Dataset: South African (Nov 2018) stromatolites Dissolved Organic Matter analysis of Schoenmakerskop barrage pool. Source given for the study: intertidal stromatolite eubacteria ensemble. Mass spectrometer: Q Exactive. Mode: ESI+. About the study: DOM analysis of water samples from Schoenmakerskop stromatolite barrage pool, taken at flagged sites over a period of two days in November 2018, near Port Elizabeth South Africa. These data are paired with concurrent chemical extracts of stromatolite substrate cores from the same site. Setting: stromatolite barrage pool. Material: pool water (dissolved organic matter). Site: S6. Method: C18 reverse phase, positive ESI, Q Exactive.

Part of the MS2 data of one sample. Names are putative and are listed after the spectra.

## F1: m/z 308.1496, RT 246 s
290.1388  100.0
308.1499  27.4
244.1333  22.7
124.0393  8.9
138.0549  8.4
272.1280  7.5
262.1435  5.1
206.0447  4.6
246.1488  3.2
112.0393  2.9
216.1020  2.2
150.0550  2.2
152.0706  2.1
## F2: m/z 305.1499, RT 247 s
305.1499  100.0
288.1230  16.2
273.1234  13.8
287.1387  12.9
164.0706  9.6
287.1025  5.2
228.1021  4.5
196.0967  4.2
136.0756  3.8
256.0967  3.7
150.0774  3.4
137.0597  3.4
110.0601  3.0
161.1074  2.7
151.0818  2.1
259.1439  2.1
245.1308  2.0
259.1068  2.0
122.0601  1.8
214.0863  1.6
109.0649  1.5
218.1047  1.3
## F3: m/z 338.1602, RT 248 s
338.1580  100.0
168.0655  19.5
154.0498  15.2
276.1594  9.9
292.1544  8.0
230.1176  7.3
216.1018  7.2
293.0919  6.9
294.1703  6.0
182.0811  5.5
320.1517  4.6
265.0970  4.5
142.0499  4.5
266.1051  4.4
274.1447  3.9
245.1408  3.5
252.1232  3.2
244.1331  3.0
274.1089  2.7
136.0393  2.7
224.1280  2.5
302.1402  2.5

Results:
F1 (308.1496): C16H22NO5+; most likely C16H21NO5 as [M+H]+. No structure assigned. (p = 0.92).
Peak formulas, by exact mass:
m/z 308.1499 C16H22NO5+ precursor
m/z 290.1388 C16H20NO4+ (H2O lost)
m/z 272.1280 C16H18NO3+ (2 H2O lost)
m/z 262.1435 C15H20NO3+ (CH2O2 lost)
m/z 244.1333 C15H18NO2+ (CH2O2 + H2O lost)
m/z 206.0447 C10H8NO4+
m/z 138.0549 C7H8NO2+
m/z 124.0393 C6H6NO2+
F2 (305.1499): The ion is C16H21N2O4+.
Peak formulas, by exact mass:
m/z 305.1499 C16H21N2O4+ precursor
m/z 288.1230 C16H18NO4+ (NH3 lost)
m/z 287.1387 C16H19N2O3+ (H2O lost)
m/z 273.1234 C15H17N2O3+ (CH4O lost)
m/z 259.1439 C15H19N2O2+ (CH2O2 lost)
m/z 259.1068 C14H15N2O3+ (C2H6O lost)
m/z 256.0967 C15H14NO3+ (CH7NO lost)
m/z 228.1021 C14H14NO2+ (C2H7NO2 lost)
m/z 214.0863 C13H12NO2+ (C3H9NO2 lost)
m/z 196.0967 C10H14NO3+
m/z 164.0706 C9H10NO2+
m/z 161.1074 C10H13N2+
m/z 137.0597 C8H9O2+
m/z 136.0756 C8H10NO+
m/z 122.0601 C7H8NO+
m/z 110.0601 C6H8NO+
m/z 109.0649 C7H9O+
F3 (338.1602): C17H24NO6+; most likely C17H23NO6 as [M+H]+. No structure assigned.
Peak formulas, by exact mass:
m/z 338.1580 C17H24NO6+ precursor
m/z 294.1703 C16H24NO4+ (CO2 lost)
m/z 292.1544 C16H22NO4+ (CH2O2 lost)
m/z 276.1594 C16H22NO3+ (CH2O3 lost)
m/z 274.1447 C16H20NO3+ (CH2O2 + H2O lost)
m/z 252.1232 C13H18NO4+ (C4H6O2 lost)
m/z 245.1408 C15H19NO2+•
m/z 244.1331 C15H18NO2+ (C2H6O4 lost)
m/z 230.1176 C14H16NO2+
m/z 224.1280 C12H18NO3+
m/z 216.1018 C13H14NO2+
m/z 182.0811 C9H12NO3+
m/z 168.0655 C8H10NO3+
m/z 154.0498 C7H8NO3+
m/z 142.0499 C6H8NO3+
m/z 136.0393 C7H6NO2+
